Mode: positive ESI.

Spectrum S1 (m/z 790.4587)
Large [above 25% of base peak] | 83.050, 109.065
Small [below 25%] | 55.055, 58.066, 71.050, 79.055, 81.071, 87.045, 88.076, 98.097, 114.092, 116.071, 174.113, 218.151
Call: Composition C39H68NO15+; not identified further. Class: Fatty Acyls. (p = 0.99). RT 6.0 min.
Peaks:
  58.066: C3H8N+
  71.050: C4H7O+
  79.055: C6H7+
  81.071: C6H9+
  83.050: C5H7O+
  88.076: C4H10NO+
  98.097: C6H12N+
  109.065: C7H9O+
  116.071: C5H10NO2+
  174.113: C8H16NO3+

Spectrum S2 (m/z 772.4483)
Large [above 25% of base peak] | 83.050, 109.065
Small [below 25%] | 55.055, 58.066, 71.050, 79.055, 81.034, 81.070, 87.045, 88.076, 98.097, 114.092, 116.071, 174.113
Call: Composition C39H66NO14+; not identified further. (p = 1.00). RT 6.0 min.
Peaks:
  71.050: C4H7O+
  79.055: C6H7+
  81.070: C6H9+
  83.050: C5H7O+
  88.076: C4H10NO+
  98.097: C6H12N+
  109.065: C7H9O+
  116.071: C5H10NO2+

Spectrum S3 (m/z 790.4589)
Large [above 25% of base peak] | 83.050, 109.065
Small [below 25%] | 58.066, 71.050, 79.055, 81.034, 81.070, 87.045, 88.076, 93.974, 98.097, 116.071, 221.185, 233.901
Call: Composition C39H68NO15+; not identified further. Class: Fatty Acyls. (p = 0.99). RT 6.1 min.
Peaks:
  58.066: C3H8N+
  71.050: C4H7O+
  79.055: C6H7+
  81.070: C6H9+
  83.050: C5H7O+
  87.045: C4H7O2+
  88.076: C4H10NO+
  98.097: C6H12N+
  109.065: C7H9O+
  116.071: C5H10NO2+

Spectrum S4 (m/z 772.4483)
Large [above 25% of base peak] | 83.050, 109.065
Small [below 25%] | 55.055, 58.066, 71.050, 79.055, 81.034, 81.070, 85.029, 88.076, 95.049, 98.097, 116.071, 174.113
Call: Likely formula C39H65NO14 ([M+H]+, ion C39H66NO14+). Class: Organooxygen compounds. (p = 0.95). RT 6.1 min.
Peaks:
  55.055: C4H7+
  58.066: C3H8N+
  71.050: C4H7O+
  79.055: C6H7+
  81.034: C5H5O+
  81.070: C6H9+
  83.050: C5H7O+
  85.029: C4H5O2+
  88.076: C4H10NO+
  95.049: C6H7O+
  98.097: C6H12N+
  109.065: C7H9O+
  116.071: C5H10NO2+
  174.113: C8H16NO3+
Ranked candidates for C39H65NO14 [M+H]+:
  Leucomycin A5, CCCC(=O)OC1C(C)OC(OC2C(C)OC(OC3C(CC=O)CC(C)C(O)C=CC=CCC(C)OC(=O)CC(O)C3OC)C(O)C2N(C)C)CC1(C)O: 45%
  COC1C(O)CC(=O)OC(C)CC=CC=CC(O)C(C)CC(CC=O)C1OC1OC(C)C(OC2CC(C)(O)C(OC(=O)C(C)C)C(C)O2)C(N(C)C)C1O (in silico): 4%
  something else: 51%

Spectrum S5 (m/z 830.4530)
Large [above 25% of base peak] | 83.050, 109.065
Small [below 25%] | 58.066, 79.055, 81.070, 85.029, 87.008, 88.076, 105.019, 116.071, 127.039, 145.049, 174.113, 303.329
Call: Likely formula C41H67NO16 ([M+H]+, ion C41H68NO16+). (p = 0.96). RT 6.2 min.
Peaks:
  58.066: C3H8N+
  79.055: C6H7+
  81.070: C6H9+
  83.050: C5H7O+
  85.029: C4H5O2+
  87.008: C3H3O3+
  88.076: C4H10NO+
  105.019: C3H5O4+
  109.065: C7H9O+
  116.071: C5H10NO2+
  127.039: C6H7O3+
  145.049: C6H9O4+
  174.113: C8H16NO3+

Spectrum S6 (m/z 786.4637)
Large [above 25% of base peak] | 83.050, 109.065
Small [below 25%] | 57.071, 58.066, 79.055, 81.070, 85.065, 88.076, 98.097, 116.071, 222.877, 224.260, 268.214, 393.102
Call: Turimycin H-5, COC1C(O)CC(=O)OC(C)CC=CC=CC(O)C(C)CC(CC=O)C1OC1OC(C)C(OC2CC(C)(O)C(OC(=O)CC(C)C)C(C)O2)C(N(C)C)C1O or a close isomer (C40H67NO14, [M+H]+). (p = 0.94). RT 6.2 min.
Peaks:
  57.071: C4H9+
  58.066: C3H8N+
  79.055: C6H7+
  81.070: C6H9+
  83.050: C5H7O+
  85.065: C5H9O+
  88.076: C4H10NO+
  98.097: C6H12N+
  109.065: C7H9O+
  116.071: C5H10NO2+
Ranked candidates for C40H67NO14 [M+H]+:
  Turimycin H-5, COC1C(O)CC(=O)OC(C)CC=CC=CC(O)C(C)CC(CC=O)C1OC1OC(C)C(OC2CC(C)(O)C(OC(=O)CC(C)C)C(C)O2)C(N(C)C)C1O: 45%
  CCCC(=O)OC1C(C)OC(OC2C(C)OC(OC3C(CC=O)CC(C)C(O)C=CC=CCC(C)OC(=O)CC(O)C3OC)C(O)C2N(C)C)CC1(C)OC: 5%
  something else: 50%

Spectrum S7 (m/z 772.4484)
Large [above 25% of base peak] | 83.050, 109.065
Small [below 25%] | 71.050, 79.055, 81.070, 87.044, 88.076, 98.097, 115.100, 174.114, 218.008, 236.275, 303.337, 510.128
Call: Likely formula C39H65NO14 ([M+H]+, ion C39H66NO14+). (p = 0.94). RT 6.2 min.
Peaks:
  71.050: C4H7O+
  79.055: C6H7+
  81.070: C6H9+
  83.050: C5H7O+
  87.044: C4H7O2+
  88.076: C4H10NO+
  109.065: C7H9O+
  174.114: C8H16NO3+
Ranked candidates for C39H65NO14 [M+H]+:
  Leucomycin A5, CCCC(=O)OC1C(C)OC(OC2C(C)OC(OC3C(CC=O)CC(C)C(O)C=CC=CCC(C)OC(=O)CC(O)C3OC)C(O)C2N(C)C)CC1(C)O: 45%
  COC1C(O)CC(=O)OC(C)CC=CC=CC(O)C(C)CC(CC=O)C1OC1OC(C)C(OC2CC(C)(O)C(OC(=O)C(C)C)C(C)O2)C(N(C)C)C1O (in silico): 4%
  something else: 51%

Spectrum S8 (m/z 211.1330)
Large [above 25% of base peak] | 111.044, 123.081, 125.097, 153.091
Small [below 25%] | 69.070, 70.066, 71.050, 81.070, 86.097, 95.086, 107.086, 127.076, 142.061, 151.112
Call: The ion is best explained as C12H19O3+. RT 6.2 min.
Peaks:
  69.070: C5H9+
  71.050: C4H7O+
  81.070: C6H9+
  95.086: C7H11+
  107.086: C8H11+
  111.044: C6H7O2+
  123.081: C8H11O+ loss of C4H8O2
  125.097: C8H13O+ loss of C4H6O2
  127.076: C7H11O2+ loss of C5H8O
  151.112: C10H15O+ loss of C2H4O2
  153.091: C9H13O2+ loss of C3H6O

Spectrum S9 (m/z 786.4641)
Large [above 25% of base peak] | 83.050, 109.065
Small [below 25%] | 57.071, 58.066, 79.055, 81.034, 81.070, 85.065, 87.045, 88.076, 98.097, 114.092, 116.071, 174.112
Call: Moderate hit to Turimycin H-5, COC1C(O)CC(=O)OC(C)CC=CC=CC(O)C(C)CC(CC=O)C1OC1OC(C)C(OC2CC(C)(O)C(OC(=O)CC(C)C)C(C)O2)C(N(C)C)C1O; C40H67NO14 as [M+H]+. The formula is firmer than the structure. RT 6.3 min.
Peaks:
  57.071: C4H9+
  58.066: C3H8N+
  79.055: C6H7+
  81.034: C5H5O+
  81.070: C6H9+
  83.050: C5H7O+
  85.065: C5H9O+
  87.045: C4H7O2+
  88.076: C4H10NO+
  98.097: C6H12N+
  109.065: C7H9O+
  114.092: C6H12NO+
  116.071: C5H10NO2+
  174.112: C8H16NO3+

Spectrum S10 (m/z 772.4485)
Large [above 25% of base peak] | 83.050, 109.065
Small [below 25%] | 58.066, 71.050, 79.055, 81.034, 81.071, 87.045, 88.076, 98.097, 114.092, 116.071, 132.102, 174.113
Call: Composition C39H66NO14+; not identified further. (p = 1.00). RT 6.3 min.
Peaks:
  71.050: C4H7O+
  79.055: C6H7+
  81.071: C6H9+
  83.050: C5H7O+
  87.045: C4H7O2+
  88.076: C4H10NO+
  98.097: C6H12N+
  109.065: C7H9O+
  116.071: C5H10NO2+

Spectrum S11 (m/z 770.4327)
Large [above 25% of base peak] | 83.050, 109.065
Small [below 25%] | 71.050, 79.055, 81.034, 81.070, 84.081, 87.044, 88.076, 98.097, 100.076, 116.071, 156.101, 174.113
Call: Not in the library, but it fragments like a known compound (COC1C(O)CC(=O)OC(C)C=CC=CCC(=O)C(C)CC(CC=O)C1OC1OC(C)C(OC2CC(C)(O)C(OC(=O)CC(C)C)C(C)O2)C(N(C)C)C1O) offset by -14.0157 = -CH2. So [M+H]+ of C39H63NO14. Probably one CH2 fewer (demethylated form or lower homolog); the site is not known. The link is tentative. RT 6.3 min.
Peaks:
  71.050: C4H7O+
  79.055: C6H7+
  81.034: C5H5O+
  81.070: C6H9+
  83.050: C5H7O+
  84.081: C5H10N+
  87.044: C4H7O2+
  88.076: C4H10NO+
  98.097: C6H12N+
  100.076: C5H10NO+
  109.065: C7H9O+
  116.071: C5H10NO2+
  174.113: C8H16NO3+

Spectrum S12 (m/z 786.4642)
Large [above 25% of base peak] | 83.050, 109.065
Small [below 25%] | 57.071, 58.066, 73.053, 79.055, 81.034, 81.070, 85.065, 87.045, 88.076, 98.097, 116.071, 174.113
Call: Formula C40H67NO14, ion [M+H]+. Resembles Turimycin H-5 (O1C(C)C(OC2CC(C)(O)C(OC(=O)CC(C)C)C(C)O2)C(N(C)C)C(O)C1OC1C(CC=O)CC(C)C(O)C=CC=CCC(C)OC(=O)CC(O)C1OC) but not peak for peak; possibly an isomer. RT 6.4 min.
Peaks:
  57.071: C4H9+
  58.066: C3H8N+
  79.055: C6H7+
  81.034: C5H5O+
  81.070: C6H9+
  83.050: C5H7O+
  85.065: C5H9O+
  87.045: C4H7O2+
  88.076: C4H10NO+
  98.097: C6H12N+
  109.065: C7H9O+
  116.071: C5H10NO2+
  174.113: C8H16NO3+

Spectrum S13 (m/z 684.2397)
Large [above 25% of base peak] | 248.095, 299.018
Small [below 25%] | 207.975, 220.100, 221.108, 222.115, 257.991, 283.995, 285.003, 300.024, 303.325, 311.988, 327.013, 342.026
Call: Composition C33H43BrN5O6+; not identified further. (p = 0.92). RT 6.4 min.
Peaks:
  220.100: C15H12N2+•
  221.108: C15H13N2+
  248.095: C16H12N2O+•
  285.003: C14H10BrN2+
  299.018: C15H12BrN2+
  311.988: C13H7BrN5+
  327.013: C16H12BrN2O+

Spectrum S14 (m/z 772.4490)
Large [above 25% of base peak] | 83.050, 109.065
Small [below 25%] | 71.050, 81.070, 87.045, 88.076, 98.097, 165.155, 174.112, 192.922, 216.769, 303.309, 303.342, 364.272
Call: Likely formula C39H65NO14 ([M+H]+, ion C39H66NO14+). (p = 0.94). RT 6.4 min.
Peaks:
  71.050: C4H7O+
  81.070: C6H9+
  83.050: C5H7O+
  87.045: C4H7O2+
  88.076: C4H10NO+
  98.097: C6H12N+
  109.065: C7H9O+
  174.112: C8H16NO3+
Ranked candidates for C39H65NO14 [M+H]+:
  Leucomycin A5, CCCC(=O)OC1C(C)OC(OC2C(C)OC(OC3C(CC=O)CC(C)C(O)C=CC=CCC(C)OC(=O)CC(O)C3OC)C(O)C2N(C)C)CC1(C)O: 45%
  COC1C(O)CC(=O)OC(C)CC=CC=CC(O)C(C)CC(CC=O)C1OC1OC(C)C(OC2CC(C)(O)C(OC(=O)C(C)C)C(C)O2)C(N(C)C)C1O (in silico): 4%
  something else: 51%

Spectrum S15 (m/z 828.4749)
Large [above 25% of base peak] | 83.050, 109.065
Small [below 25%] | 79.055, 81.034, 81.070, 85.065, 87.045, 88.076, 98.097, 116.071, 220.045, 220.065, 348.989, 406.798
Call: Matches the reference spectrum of josamycin. Formula C42H69NO15, ion [M+H]+, structure COC1C(OC(C)=O)CC(=O)OC(C)CC=CC=CC(O)C(C)CC(CC=O)C1OC1OC(C)C(OC2CC(C)(O)C(OC(=O)CC(C)C)C(C)O2)C(N(C)C)C1O. RT 6.5 min.
Peaks:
  79.055: C6H7+
  81.034: C5H5O+
  81.070: C6H9+
  83.050: C5H7O+
  85.065: C5H9O+ (*C(=O)CC(C)C)
  87.045: C4H7O2+
  88.076: C4H10NO+
  98.097: C6H12N+
  109.065: C7H9O+
  116.071: C5H10NO2+

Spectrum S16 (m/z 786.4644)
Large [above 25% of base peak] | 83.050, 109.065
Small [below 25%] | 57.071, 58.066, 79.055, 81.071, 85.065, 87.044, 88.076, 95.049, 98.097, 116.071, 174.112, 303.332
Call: Formula C40H67NO14, ion [M+H]+. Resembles Turimycin H-5 (COC1C(O)CC(=O)OC(C)CC=CC=CC(O)C(C)CC(CC=O)C1OC1OC(C)C(OC2CC(C)(O)C(OC(=O)CC(C)C)C(C)O2)C(N(C)C)C1O) but not peak for peak; possibly an isomer. RT 6.5 min.
Peaks:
  57.071: C4H9+
  58.066: C3H8N+
  79.055: C6H7+
  81.071: C6H9+
  83.050: C5H7O+
  85.065: C5H9O+
  87.044: C4H7O2+
  88.076: C4H10NO+
  98.097: C6H12N+
  109.065: C7H9O+
  116.071: C5H10NO2+
  174.112: C8H16NO3+

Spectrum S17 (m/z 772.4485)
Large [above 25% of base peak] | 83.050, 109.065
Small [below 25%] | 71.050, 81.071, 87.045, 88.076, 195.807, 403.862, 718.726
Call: Likely formula C39H65NO14 ([M+H]+, ion C39H66NO14+). (p = 0.93). RT 6.5 min.
Peaks:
  71.050: C4H7O+
  81.071: C6H9+
  83.050: C5H7O+
  87.045: C4H7O2+
  88.076: C4H10NO+
  109.065: C7H9O+
Ranked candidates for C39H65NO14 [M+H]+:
  Leucomycin A5, CCCC(=O)OC1C(C)OC(OC2C(C)OC(OC3C(CC=O)CC(C)C(O)C=CC=CCC(C)OC(=O)CC(O)C3OC)C(O)C2N(C)C)CC1(C)O: 45%
  COC1C(O)CC(=O)OC(C)CC=CC=CC(O)C(C)CC(CC=O)C1OC1OC(C)C(OC2CC(C)(O)C(OC(=O)C(C)C)C(C)O2)C(N(C)C)C1O (in silico): 4%
  something else: 51%

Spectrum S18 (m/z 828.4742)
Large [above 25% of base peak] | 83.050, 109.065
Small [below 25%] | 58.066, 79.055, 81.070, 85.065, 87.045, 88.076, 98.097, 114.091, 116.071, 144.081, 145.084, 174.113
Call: Level 2: josamycin | C42H69NO15 | [M+H]+ | COC1C(OC(C)=O)CC(=O)OC(C)CC=CC=CC(O)C(C)CC(CC=O)C1OC1OC(C)C(OC2CC(C)(O)C(OC(=O)CC(C)C)C(C)O2)C(N(C)C)C1O. RT 6.7 min.
Peaks:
  79.055: C6H7+
  81.070: C6H9+
  83.050: C5H7O+
  85.065: C5H9O+ (*C(=O)CC(C)C)
  87.045: C4H7O2+
  88.076: C4H10NO+
  98.097: C6H12N+
  109.065: C7H9O+
  114.091: C6H12NO+
  116.071: C5H10NO2+
  174.113: C8H16NO3+

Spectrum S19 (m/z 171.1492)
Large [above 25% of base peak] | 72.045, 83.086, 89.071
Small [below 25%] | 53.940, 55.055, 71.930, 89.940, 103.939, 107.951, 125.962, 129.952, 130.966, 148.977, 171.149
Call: Likely formula C9H18N2O ([M+H]+, ion C9H19N2O+). (p = 0.90). RT 6.7 min.
Peaks:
  55.055: C4H7+
  72.045: C3H6NO+ loss of C6H13N
  83.086: C6H11+ loss of C3H8N2O
  89.071: C3H9N2O+ loss of C6H10
  171.149: C9H19N2O+ precursor
Ranked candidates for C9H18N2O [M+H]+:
  3-Cyclohexyl-1,1-dimethylurea, CN(C)C(=O)NC1CCCCC1: 36%
  something else: 64%

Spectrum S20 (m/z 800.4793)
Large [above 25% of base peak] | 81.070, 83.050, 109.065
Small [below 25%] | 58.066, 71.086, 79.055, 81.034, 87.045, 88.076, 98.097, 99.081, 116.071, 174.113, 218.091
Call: Composition C41H70NO14+; not identified further. (p = 1.00). RT 6.7 min.
Peaks:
  58.066: C3H8N+
  71.086: C5H11+
  79.055: C6H7+
  81.070: C6H9+
  83.050: C5H7O+
  88.076: C4H10NO+
  98.097: C6H12N+
  99.081: C6H11O+
  109.065: C7H9O+
  116.071: C5H10NO2+
  174.113: C8H16NO3+

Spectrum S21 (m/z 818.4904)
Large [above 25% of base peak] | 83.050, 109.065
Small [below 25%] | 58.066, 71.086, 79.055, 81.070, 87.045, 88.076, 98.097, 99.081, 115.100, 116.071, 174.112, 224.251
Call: Composition C41H72NO15+; not identified further. (p = 0.99). RT 6.8 min.
Peaks:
  58.066: C3H8N+
  71.086: C5H11+
  79.055: C6H7+
  81.070: C6H9+
  83.050: C5H7O+
  87.045: C4H7O2+
  88.076: C4H10NO+
  98.097: C6H12N+
  99.081: C6H11O+
  109.065: C7H9O+
  174.112: C8H16NO3+

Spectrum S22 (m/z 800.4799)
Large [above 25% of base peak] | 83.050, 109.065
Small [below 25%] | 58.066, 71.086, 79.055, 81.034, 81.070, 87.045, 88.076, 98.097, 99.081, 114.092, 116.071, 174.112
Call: Composition C41H70NO14+; not identified further. (p = 1.00). RT 6.8 min.
Peaks:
  71.086: C5H11+
  79.055: C6H7+
  81.070: C6H9+
  83.050: C5H7O+
  87.045: C4H7O2+
  88.076: C4H10NO+
  98.097: C6H12N+
  99.081: C6H11O+
  109.065: C7H9O+
  116.071: C5H10NO2+
  174.112: C8H16NO3+

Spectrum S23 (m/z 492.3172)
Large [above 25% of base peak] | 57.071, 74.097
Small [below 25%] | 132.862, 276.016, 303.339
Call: Not annotated. RT 6.8 min.

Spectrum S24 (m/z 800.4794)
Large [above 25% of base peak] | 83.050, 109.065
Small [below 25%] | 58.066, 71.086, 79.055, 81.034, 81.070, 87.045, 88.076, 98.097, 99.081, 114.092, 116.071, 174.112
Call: Composition C41H70NO14+; not identified further. (p = 1.00). RT 7.0 min.
Peaks:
  71.086: C5H11+
  79.055: C6H7+
  81.070: C6H9+
  83.050: C5H7O+
  88.076: C4H10NO+
  98.097: C6H12N+
  99.081: C6H11O+
  109.065: C7H9O+
  116.071: C5H10NO2+

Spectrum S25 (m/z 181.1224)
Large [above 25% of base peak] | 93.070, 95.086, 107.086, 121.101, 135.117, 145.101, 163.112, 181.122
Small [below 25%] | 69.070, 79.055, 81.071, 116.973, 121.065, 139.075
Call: [M+H]+, C11H16O2, CC1(C)CCCC2(C)OC(=O)C=C12, Dihydroactinidiolide [level 2]. RT 7.1 min.
Peaks:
  69.070: C5H9+
  79.055: C6H7+
  81.071: C6H9+
  93.070: C7H9+ loss of C4H8O2
  95.086: C7H11+ loss of C4H6O2
  107.086: C8H11+ loss of C3H6O2
  121.065: C8H9O+ loss of C3H8O
  121.101: C9H13+ loss of C2H4O2
  135.117: C10H15+ loss of CH2O2
  139.075: C8H11O2+ loss of C3H6
  145.101: C11H13+ loss of 2 H2O
  163.112: C11H15O+ loss of H2O
  181.122: C11H17O2+ precursor

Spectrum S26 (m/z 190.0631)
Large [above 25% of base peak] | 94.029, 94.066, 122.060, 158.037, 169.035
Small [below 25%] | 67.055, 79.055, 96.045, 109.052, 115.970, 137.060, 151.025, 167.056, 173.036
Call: Composition C8H13ClNO2+; not identified further. (p = 0.98). RT 7.2 min.
Peaks:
  67.055: C5H7+
  79.055: C6H7+
  94.029: C5H4NO+ loss of C3H9ClO
  94.066: C6H8N+ loss of C2H5ClO2
  96.045: C5H6NO+ loss of C3H7ClO
  109.052: C6H7NO+•
  122.060: C7H8NO+ loss of CH5ClO
  158.037: C7H9ClNO+ loss of CH4O
  173.036: C8H10ClO2+ loss of NH3

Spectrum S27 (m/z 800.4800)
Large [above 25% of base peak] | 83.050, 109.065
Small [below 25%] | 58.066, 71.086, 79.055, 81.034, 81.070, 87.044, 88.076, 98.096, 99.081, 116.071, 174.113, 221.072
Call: Composition C41H70NO14+; not identified further. (p = 1.00). RT 7.2 min.
Peaks:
  58.066: C3H8N+
  71.086: C5H11+
  79.055: C6H7+
  81.070: C6H9+
  83.050: C5H7O+
  87.044: C4H7O2+
  88.076: C4H10NO+
  99.081: C6H11O+
  109.065: C7H9O+
  116.071: C5H10NO2+
  174.113: C8H16NO3+

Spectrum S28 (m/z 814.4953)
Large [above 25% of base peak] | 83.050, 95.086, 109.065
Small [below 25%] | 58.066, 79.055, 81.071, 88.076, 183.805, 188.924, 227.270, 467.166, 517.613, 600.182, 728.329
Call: Likely formula C42H71NO14 ([M+H]+, ion C42H72NO14+). Class: Fatty Acyls. (p = 0.94). RT 7.2 min.
Peaks:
  58.066: C3H8N+
  79.055: C6H7+
  81.071: C6H9+
  83.050: C5H7O+
  88.076: C4H10NO+
  95.086: C7H11+
  109.065: C7H9O+
Ranked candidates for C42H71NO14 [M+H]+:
  COC1C(O)CC(=O)OC(C)CC=CC=CC(O)C(C)CC(CC=O)C1OC1OC(C)C(OC2CC(C)(O)C(OC(=O)CCCC(C)C)C(C)O2)C(N(C)C)C1O (in silico): 6%
  CCCOC1(C)CC(OC2C(C)OC(OC3C(CC=O)CC(C)C(O)C=CC=CCC(C)OC(=O)CC(O)C3OC)C(O)C2N(C)C)OC(C)C1OC(=O)CCC: 5%
  CCC1CC(C)C(O)C=CC=CCC(C)OC(=O)CC(OC(C)=O)C(OC)C1OC1OC(C)C(OC2CC(C)(O)C(OC(=O)CC(C)C)C(C)O2)C(N(C)C)C1O: 3%
  CCCCCCC(=O)OC1C(C)OC(OC2C(C)OC(OC3C(CC=O)CC(C)C(O)C=CC=CCC(C)OC(=O)CC(O)C3OC)C(O)C2N(C)C)CC1(C)O (in silico): 3%
  something else: 83%

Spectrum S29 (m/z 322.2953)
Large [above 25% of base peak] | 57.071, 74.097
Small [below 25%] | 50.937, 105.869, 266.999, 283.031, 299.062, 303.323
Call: No confident match or formula. RT 7.2 min.

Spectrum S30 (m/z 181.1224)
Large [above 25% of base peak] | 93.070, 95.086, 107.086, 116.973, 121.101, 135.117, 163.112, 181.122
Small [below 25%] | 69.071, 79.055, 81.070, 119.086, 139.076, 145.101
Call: Neutral formula C11H16O2 ([M+H]+); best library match Dihydroactinidiolide, SMILES CC1(C)CCCC2(C)OC(=O)C=C12. RT 7.2 min.
Peaks:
  69.071: C5H9+
  79.055: C6H7+
  81.070: C6H9+
  93.070: C7H9+ loss of C4H8O2
  95.086: C7H11+ loss of C4H6O2
  107.086: C8H11+ loss of C3H6O2
  119.086: C9H11+ loss of C2H6O2
  121.101: C9H13+ loss of C2H4O2
  135.117: C10H15+ loss of CH2O2
  139.076: C8H11O2+ loss of C3H6
  145.101: C11H13+ loss of 2 H2O
  163.112: C11H15O+ loss of H2O
  181.122: C11H17O2+ precursor

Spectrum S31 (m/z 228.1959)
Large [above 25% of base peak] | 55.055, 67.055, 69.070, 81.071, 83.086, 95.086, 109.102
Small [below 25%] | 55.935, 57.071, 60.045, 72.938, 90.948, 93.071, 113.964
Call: Composition C13H26NO2+; not identified further. (p = 1.00). RT 7.4 min.
Peaks:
  55.055: C4H7+
  57.071: C4H9+
  60.045: C2H6NO+
  67.055: C5H7+
  69.070: C5H9+
  81.071: C6H9+
  83.086: C6H11+
  93.071: C7H9+
  95.086: C7H11+
  109.102: C8H13+
Ranked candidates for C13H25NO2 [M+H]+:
  13-aminotridec-8-enoic acid, NCCCCC=CCCCCCCC(=O)O: 20%
  12-oxotridecanamide, CC(=O)CCCCCCCCCCC(N)=O: 17%
  something else: 63%

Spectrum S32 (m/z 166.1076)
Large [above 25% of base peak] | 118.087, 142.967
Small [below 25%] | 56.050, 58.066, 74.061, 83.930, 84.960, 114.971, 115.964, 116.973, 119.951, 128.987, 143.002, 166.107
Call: Composition C6H16NO4+; not identified further. (p = 0.93). RT 7.4 min.
Peaks:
  56.050: C3H6N+
  58.066: C3H8N+
  74.061: C3H8NO+ loss of C3H8O3
  118.087: C5H12NO2+ loss of CH4O2
  166.107: C6H16NO4+ precursor
Ranked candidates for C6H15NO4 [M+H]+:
  2-hydroxy-N,N-bis(2-hydroxyethyl)ethanamine oxide, [O-][N+](CCO)(CCO)CCO: 48%
  something else: 52%

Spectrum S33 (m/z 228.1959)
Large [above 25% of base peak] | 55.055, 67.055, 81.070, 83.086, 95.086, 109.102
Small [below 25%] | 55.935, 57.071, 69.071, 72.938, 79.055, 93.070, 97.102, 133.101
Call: Composition C13H26NO2+; not identified further. (p = 1.00). RT 7.5 min.
Peaks:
  55.055: C4H7+
  57.071: C4H9+
  67.055: C5H7+
  69.071: C5H9+
  79.055: C6H7+
  81.070: C6H9+
  83.086: C6H11+
  93.070: C7H9+
  95.086: C7H11+
  97.102: C7H13+
  109.102: C8H13+
  133.101: C10H13+ loss of C3H13NO2

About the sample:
Mass spectrometer: Q Exactive HF
Study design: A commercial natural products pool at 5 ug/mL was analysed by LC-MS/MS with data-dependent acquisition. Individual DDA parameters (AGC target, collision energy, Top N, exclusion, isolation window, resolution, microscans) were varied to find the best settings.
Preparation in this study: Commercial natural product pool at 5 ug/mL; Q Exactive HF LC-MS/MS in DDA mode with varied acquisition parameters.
This injection: dose: 5 ug/mL; material: commercial natural products pool; method: DDA, NCE 50
Title: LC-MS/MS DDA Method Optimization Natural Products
